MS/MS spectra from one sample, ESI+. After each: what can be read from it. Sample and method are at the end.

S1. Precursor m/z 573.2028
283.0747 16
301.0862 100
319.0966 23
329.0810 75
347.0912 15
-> No annotation. Elutes at 7.1 min.

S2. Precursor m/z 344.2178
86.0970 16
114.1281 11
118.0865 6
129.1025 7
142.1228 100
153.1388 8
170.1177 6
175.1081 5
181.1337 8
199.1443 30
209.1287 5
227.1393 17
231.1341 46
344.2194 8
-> The ion is C16H30N3O5+. Elutes at 7.1 min.
Peak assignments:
86.0970 C5H12N+
114.1281 C7H16N+
118.0865 C5H12NO2+
129.1025 C6H13N2O+
142.1228 C8H16NO+
153.1388 C9H17N2+
170.1177 C9H16NO2+
175.1081 C7H15N2O3+
181.1337 C10H17N2O+
199.1443 C10H19N2O2+
209.1287 C11H17N2O2+
227.1393 C11H19N2O3+
231.1341 C10H19N2O4+
344.2194 C16H30N3O5+ precursor

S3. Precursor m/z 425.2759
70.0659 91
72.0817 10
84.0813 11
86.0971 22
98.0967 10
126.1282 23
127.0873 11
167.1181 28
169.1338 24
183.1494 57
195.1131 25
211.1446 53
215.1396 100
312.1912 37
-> C21H37N4O5+; most likely C21H36N4O5 as [M+H]+. No structure assigned. Elutes at 7.1 min.
Peak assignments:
70.0659 C4H8N+
72.0817 C4H10N+
84.0813 C5H10N+
86.0971 C5H12N+
98.0967 C6H12N+
126.1282 C8H16N+
127.0873 C6H11N2O+
167.1181 C9H15N2O+
169.1338 C9H17N2O+
183.1494 C10H19N2O+
195.1131 C10H15N2O2+
211.1446 C11H19N2O2+
215.1396 C10H19N2O3+

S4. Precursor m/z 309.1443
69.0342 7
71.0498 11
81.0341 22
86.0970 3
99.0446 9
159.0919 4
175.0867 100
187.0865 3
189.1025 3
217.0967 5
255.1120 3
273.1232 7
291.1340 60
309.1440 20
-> C15H21N2O5+; most likely C15H20N2O5 as [M+H]+. No structure assigned. Elutes at 7.1 min.
Chance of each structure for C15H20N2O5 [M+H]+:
0.44 Cc1cc2ncc(=O)n(CC(O)C(O)C(O)CO)c2cc1C
0.56 other
Peak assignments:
69.0342 C4H5O+
71.0498 C4H7O+
81.0341 C5H5O+
99.0446 C5H7O2+
175.0867 C10H11N2O+
309.1440 C15H21N2O5+ precursor

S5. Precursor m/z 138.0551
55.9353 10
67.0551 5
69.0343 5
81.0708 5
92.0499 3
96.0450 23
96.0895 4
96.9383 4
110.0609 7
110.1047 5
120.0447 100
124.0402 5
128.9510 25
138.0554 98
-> The ion is C7H8NO2+. Elutes at 7.1 min.
Peak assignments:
67.0551 C5H7+ loss of C2HNO2
69.0343 C4H5O+ loss of C3H3NO
96.0450 C5H6NO+ loss of C2H2O
110.0609 C6H8NO+ loss of CO
120.0447 C7H6NO+ loss of H2O
124.0402 C6H6NO2+ loss of CH2
138.0554 C7H8NO2+ precursor

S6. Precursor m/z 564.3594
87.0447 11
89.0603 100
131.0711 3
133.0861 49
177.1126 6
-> C24H50O13, [M+NH4]+: dodecaethylene glycol or an isomer (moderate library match). OCCOCCOCCOCCOCCOCCOCCOCCOCCOCCOCCOCCO. Elutes at 7.1 min.
Peak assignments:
87.0447 C4H7O2+
89.0603 C4H9O2+
131.0711 C6H11O3+
133.0861 C6H13O3+
177.1126 C8H17O4+

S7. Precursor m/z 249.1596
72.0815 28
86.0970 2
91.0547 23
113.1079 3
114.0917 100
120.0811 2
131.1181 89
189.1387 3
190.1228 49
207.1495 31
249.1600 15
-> The ion is C14H21N2O2+. Class: Benzene and substituted derivatives. Elutes at 7.2 min.
Peak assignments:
72.0815 C4H10N+
91.0547 C7H7+
114.0917 C6H12NO+
131.1181 C6H15N2O+
190.1228 C12H16NO+ loss of C2H5NO
207.1495 C12H19N2O+ loss of C2H2O
249.1600 C14H21N2O2+ precursor

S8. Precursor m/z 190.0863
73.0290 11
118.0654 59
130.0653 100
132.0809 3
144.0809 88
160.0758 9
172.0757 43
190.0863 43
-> Level 3: related to the [M+H]+ ion of Indolelactic acid, O=C(O)C(O)Cc1c[nH]c2ccccc12, with -O (-15.9949 Da). Formula C11H11NO2, [M+H]+. The link is tentative. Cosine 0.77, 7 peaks. Elutes at 7.2 min.
Peak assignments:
118.0654 C8H8N+ loss of C3H4O2
130.0653 C9H8N+ loss of C2H4O2
132.0809 C9H10N+ loss of C2H2O2
144.0809 C10H10N+ loss of CH2O2
160.0758 C10H10NO+ loss of CH2O
172.0757 C11H10NO+ loss of H2O
190.0863 C11H12NO2+ precursor

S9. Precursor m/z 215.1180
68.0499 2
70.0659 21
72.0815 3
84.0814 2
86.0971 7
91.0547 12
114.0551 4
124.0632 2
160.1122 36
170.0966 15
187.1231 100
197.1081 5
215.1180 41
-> The ion is C13H15N2O+. Elutes at 7.2 min.
Peak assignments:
70.0659 C4H8N+
91.0547 C7H7+
160.1122 C11H14N+ loss of C2HNO
170.0966 C12H12N+ loss of CH3NO
187.1231 C12H15N2+ loss of CO
197.1081 C13H13N2+ loss of H2O
215.1180 C13H15N2O+ precursor

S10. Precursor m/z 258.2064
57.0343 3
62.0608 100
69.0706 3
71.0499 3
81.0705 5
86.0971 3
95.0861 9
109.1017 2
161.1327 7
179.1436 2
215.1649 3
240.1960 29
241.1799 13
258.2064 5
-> C14H28NO3+; most likely C14H27NO3 as [M+H]+. No structure assigned. Elutes at 7.2 min.
Chance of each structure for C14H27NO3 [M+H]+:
0.15 CCC(=O)CCCCCCCCC(=O)NCCO (in silico)
0.04 CC(=O)CCCCCCCCCC(=O)NCCO (in silico)
0.81 other
Peak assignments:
62.0608 C2H8NO+
81.0705 C6H9+
95.0861 C7H11+
161.1327 C12H17+ loss of C2H11NO3
240.1960 C14H26NO2+ loss of H2O
241.1799 C14H25O3+ loss of NH3
258.2064 C14H28NO3+ precursor

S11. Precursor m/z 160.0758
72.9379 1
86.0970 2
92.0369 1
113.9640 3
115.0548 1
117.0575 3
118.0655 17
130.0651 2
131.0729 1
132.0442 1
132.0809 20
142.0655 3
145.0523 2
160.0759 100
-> The ion is C10H10NO+. Elutes at 7.2 min.
Peak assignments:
115.0548 C9H7+ loss of CH3NO
117.0575 C8H7N+•
118.0655 C8H8N+ loss of C2H2O
130.0651 C9H8N+ loss of CH2O
132.0442 C8H6NO+ loss of C2H4
132.0809 C9H10N+ loss of CO
142.0655 C10H8N+ loss of H2O
160.0759 C10H10NO+ precursor

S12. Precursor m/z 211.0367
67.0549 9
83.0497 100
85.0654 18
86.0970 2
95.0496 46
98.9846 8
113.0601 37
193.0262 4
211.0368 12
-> The ion is C6H12O6P+. Elutes at 7.2 min.
Chance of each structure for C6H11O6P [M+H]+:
0.08 CC1OC2COP(=O)(O)OC2C1O
0.08 CC1(O)COC2COP(=O)(O)OC21
0.84 other
Peak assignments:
67.0549 C5H7+
83.0497 C5H7O+
85.0654 C5H9O+
95.0496 C6H7O+
98.9846 H4O4P+
113.0601 C6H9O2+ loss of H3PO4
193.0262 C6H10O5P+ loss of H2O
211.0368 C6H12O6P+ precursor

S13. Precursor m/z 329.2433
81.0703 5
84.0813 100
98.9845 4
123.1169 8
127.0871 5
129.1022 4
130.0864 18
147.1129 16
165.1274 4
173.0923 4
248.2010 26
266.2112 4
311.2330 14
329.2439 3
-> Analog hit: FA 11:1 amide of lysine | [M+H]+ | delta +15.9949 | +O. Likely C17H32N2O4, observed as [M+H]+. The link is tentative. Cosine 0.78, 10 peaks. Elutes at 7.2 min.
Peak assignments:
81.0703 C6H9+
84.0813 C5H10N+
129.1022 C6H13N2O+
130.0864 C6H12NO2+
147.1129 C6H15N2O2+
165.1274 C11H17O+
329.2439 C17H33N2O4+ precursor

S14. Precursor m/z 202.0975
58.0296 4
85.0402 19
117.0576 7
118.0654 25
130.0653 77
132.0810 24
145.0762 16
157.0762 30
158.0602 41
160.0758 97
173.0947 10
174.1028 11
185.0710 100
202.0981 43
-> The ion is C11H12N3O+. Elutes at 7.2 min.
Peak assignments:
85.0402 C3H5N2O+
118.0654 C8H8N+ loss of C3H4N2O
130.0653 C9H8N+ loss of C2H4N2O
132.0810 C9H10N+ loss of C2H2N2O
145.0762 C9H9N2+ loss of C2H3NO
157.0762 C10H9N2+ loss of CH3NO
158.0602 C10H8NO+ loss of CH4N2
160.0758 C10H10NO+ loss of CH2N2
174.1028 C10H12N3+ loss of CO
185.0710 C11H9N2O+ loss of NH3
202.0981 C11H12N3O+ precursor

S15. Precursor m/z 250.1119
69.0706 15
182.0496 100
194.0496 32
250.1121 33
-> C11H16N5S+; most likely C11H15N5S as [M+H]+. No structure assigned. Elutes at 7.2 min.
Chance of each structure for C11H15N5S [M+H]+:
0.37 N-(3-methylbut-2-enyl)-2-methylsulfanyl-7H-purin-6-amine, CSc1nc(NCC=C(C)C)c2[nH]cnc2n1
0.63 other
Peak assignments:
69.0706 C5H9+
182.0496 C6H8N5S+ loss of C5H8
194.0496 C7H8N5S+ loss of C4H8
250.1121 C11H16N5S+ precursor

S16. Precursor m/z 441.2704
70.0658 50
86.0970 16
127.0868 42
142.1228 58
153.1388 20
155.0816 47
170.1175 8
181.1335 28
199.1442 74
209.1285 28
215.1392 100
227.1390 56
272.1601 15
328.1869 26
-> C21H37N4O6+; most likely C21H36N4O6 as [M+H]+. No structure assigned. Elutes at 7.2 min.
Peak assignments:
70.0658 C4H8N+
86.0970 C5H12N+
127.0868 C6H11N2O+
142.1228 C8H16NO+
153.1388 C9H17N2+
155.0816 C7H11N2O2+
170.1175 C9H16NO2+
181.1335 C10H17N2O+
199.1442 C10H19N2O2+
209.1285 C11H17N2O2+
215.1392 C10H19N2O3+
227.1390 C11H19N2O3+

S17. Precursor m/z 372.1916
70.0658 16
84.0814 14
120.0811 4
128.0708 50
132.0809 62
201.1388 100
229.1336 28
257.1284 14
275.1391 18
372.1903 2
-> C20H26N3O4+; most likely C20H25N3O4 as [M+H]+. No structure assigned. Elutes at 7.3 min.
Peak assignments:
70.0658 C4H8N+
84.0814 C5H10N+
120.0811 C8H10N+
128.0708 C6H10NO2+
132.0809 C9H10N+
201.1388 C13H17N2+
229.1336 C14H17N2O+
372.1903 C20H26N3O4+ precursor

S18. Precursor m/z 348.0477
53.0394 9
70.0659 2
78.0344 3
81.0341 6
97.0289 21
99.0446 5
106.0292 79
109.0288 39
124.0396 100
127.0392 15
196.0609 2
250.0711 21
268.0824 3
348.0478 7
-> The ion is C12H15NO9P+. Elutes at 7.3 min.
Peak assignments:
53.0394 C4H5+
81.0341 C5H5O+
97.0289 C5H5O2+
99.0446 C5H7O2+
106.0292 C6H4NO+
109.0288 C6H5O2+
124.0396 C6H6NO2+
127.0392 C6H7O3+
250.0711 C12H12NO5+ loss of H3PO4
348.0478 C12H15NO9P+ precursor

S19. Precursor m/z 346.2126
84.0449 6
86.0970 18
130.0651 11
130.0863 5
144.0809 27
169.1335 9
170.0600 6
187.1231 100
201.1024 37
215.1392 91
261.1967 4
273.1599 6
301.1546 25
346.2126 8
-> C19H28N3O3+; most likely C19H27N3O3 as [M+H]+. No structure assigned. Elutes at 7.3 min.
Chance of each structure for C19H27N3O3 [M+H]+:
0.06 CC(C)CC(NC(=O)C(Cc1c[nH]c2ccccc12)N(C)C)C(=O)O (in silico)
0.04 CCC(C)C(NC(=O)C(Cc1c[nH]c2ccccc12)N(C)C)C(=O)O (in silico)
0.90 other
Peak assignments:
84.0449 C4H6NO+
86.0970 C5H12N+
130.0651 C9H8N+
130.0863 C6H12NO2+
144.0809 C10H10N+
169.1335 C9H17N2O+
170.0600 C11H8NO+
187.1231 C12H15N2+
201.1024 C12H13N2O+
215.1392 C10H19N2O3+
261.1967 C16H25N2O+ loss of C3H3NO2
346.2126 C19H28N3O3+ precursor

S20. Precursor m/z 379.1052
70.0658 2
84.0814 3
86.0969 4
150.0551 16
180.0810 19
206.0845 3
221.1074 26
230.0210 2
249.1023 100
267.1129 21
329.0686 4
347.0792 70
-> Not annotated. Elutes at 7.3 min.

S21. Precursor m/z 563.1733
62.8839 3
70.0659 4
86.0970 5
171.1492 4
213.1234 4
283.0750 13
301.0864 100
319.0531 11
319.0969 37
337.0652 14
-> Unknown. Elutes at 7.4 min.

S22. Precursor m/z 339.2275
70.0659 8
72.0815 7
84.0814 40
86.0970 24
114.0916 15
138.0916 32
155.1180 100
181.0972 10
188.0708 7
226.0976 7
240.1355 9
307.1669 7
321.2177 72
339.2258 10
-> The ion is C18H31N2O4+. Elutes at 7.4 min.
Peak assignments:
70.0659 C4H8N+
72.0815 C4H10N+
84.0814 C5H10N+
86.0970 C5H12N+
114.0916 C6H12NO+
138.0916 C8H12NO+
155.1180 C8H15N2O+
181.0972 C9H13N2O2+
321.2177 C18H29N2O3+ loss of H2O
339.2258 C18H31N2O4+ precursor

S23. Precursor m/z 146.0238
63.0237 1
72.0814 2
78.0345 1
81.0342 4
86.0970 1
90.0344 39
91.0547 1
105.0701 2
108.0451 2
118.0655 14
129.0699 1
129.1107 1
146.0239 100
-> The ion is C8H4NO2+. Elutes at 7.4 min.
Chance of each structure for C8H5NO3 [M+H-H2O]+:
0.30 2H-3,1-Benzoxazine-2,4(1H)-dione, O=c1[nH]c2ccccc2c(=O)o1
0.05 2-cyanatobenzoic acid, N#COc1ccccc1C(=O)O
0.04 2-isocyanatobenzoic acid, O=C=Nc1ccccc1C(=O)O
0.61 other
Peak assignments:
90.0344 C6H4N+ loss of C2O2
146.0239 C8H4NO2+ precursor

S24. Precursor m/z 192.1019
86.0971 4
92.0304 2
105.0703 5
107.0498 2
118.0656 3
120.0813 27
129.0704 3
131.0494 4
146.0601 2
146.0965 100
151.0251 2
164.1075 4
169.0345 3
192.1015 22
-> The ion is C11H14NO2+. Elutes at 7.4 min.
Peak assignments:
105.0703 C8H9+ loss of C3H5NO2
120.0813 C8H10N+ loss of C3H4O2
146.0965 C10H12N+ loss of CH2O2
192.1015 C11H14NO2+ precursor

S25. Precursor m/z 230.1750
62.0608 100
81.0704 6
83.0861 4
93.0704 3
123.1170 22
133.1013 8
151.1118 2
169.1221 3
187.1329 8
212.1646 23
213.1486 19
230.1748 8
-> C12H24NO3+; most likely C12H23NO3 as [M+H]+. No structure assigned. Elutes at 7.5 min.
Peak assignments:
62.0608 C2H8NO+
81.0704 C6H9+
83.0861 C6H11+
123.1170 C9H15+
133.1013 C10H13+ loss of C2H11NO3
187.1329 C10H19O3+ loss of C2H5N
212.1646 C12H22NO2+ loss of H2O
213.1486 C12H21O3+ loss of NH3
230.1748 C12H24NO3+ precursor

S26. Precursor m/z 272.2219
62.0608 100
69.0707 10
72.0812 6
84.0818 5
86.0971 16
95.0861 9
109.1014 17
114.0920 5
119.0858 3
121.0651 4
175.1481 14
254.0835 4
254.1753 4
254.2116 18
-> C15H30NO3+; most likely C15H29NO3 as [M+H]+. No structure assigned. Elutes at 7.5 min.
Chance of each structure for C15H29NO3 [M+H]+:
0.14 CC(=O)CCCCCCCCCCC(=O)NCCO (in silico)
0.86 other
Peak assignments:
62.0608 C2H8NO+
69.0707 C5H9+
72.0812 C4H10N+
84.0818 C5H10N+
86.0971 C5H12N+
95.0861 C7H11+
109.1014 C8H13+
114.0920 C6H12NO+
121.0651 C8H9O+
175.1481 C13H19+ loss of C2H11NO3
254.2116 C15H28NO2+ loss of H2O

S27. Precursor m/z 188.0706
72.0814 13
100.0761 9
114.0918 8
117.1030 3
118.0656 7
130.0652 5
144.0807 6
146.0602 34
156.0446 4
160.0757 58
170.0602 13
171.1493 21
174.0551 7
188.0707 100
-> The ion is C11H10NO2+. Elutes at 7.5 min.
Peak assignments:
118.0656 C8H8N+ loss of C3H2O2
130.0652 C9H8N+ loss of C2H2O2
144.0807 C10H10N+ loss of CO2
146.0602 C9H8NO+ loss of C2H2O
156.0446 C10H6NO+ loss of CH4O
160.0757 C10H10NO+ loss of CO
170.0602 C11H8NO+ loss of H2O
174.0551 C10H8NO2+ loss of CH2
188.0707 C11H10NO2+ precursor

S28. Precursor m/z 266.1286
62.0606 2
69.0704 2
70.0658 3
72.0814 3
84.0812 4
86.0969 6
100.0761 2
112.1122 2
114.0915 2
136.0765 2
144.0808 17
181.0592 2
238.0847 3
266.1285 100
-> C16H16N3O+; most likely C16H15N3O as [M+H]+. No structure assigned. Elutes at 7.5 min.
Chance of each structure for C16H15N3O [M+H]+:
0.39 Nicotredole, O=C(NCCc1c[nH]c2ccccc12)c1cccnc1
0.61 other
Peak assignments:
62.0606 C2H8NO+
69.0704 C5H9+
70.0658 C4H8N+
72.0814 C4H10N+
84.0812 C5H10N+
100.0761 C5H10NO+
136.0765 C8H10NO+
144.0808 C10H10N+
266.1285 C16H16N3O+ precursor

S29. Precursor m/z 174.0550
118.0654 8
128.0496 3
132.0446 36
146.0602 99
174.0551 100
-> The ion is C10H8NO2+. Elutes at 7.5 min.
Chance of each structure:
0.17 (2-oxo-2,3-dihydro-1H-indol-3-yl)acetic acid, O=C(O)CC1C(O)=Nc2ccccc21 as [M+H-H2O]+
0.04 1,8b-dihydrofuro[2,3-b]indol-2-one, O=C1CC2C(=Nc3ccccc32)O1 as [M+H]+
0.79 other
Peak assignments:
118.0654 C8H8N+ loss of C2O2
132.0446 C8H6NO+ loss of C2H2O
146.0602 C9H8NO+ loss of CO
174.0551 C10H8NO2+ precursor

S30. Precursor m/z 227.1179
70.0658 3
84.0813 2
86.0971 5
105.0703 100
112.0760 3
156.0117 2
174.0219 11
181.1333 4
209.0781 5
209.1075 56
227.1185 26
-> The ion is C14H15N2O+. Elutes at 7.5 min.
Peak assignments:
105.0703 C8H9+
209.1075 C14H13N2+ loss of H2O
227.1185 C14H15N2O+ precursor

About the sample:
Source: Caenorhabditis elegans
Mass spectrometer: Q Exactive HF
Genotype: glo-1 null mutant
Material: spent medium (exo-metabolome)
Method: MS2 acquisition: top5
Title: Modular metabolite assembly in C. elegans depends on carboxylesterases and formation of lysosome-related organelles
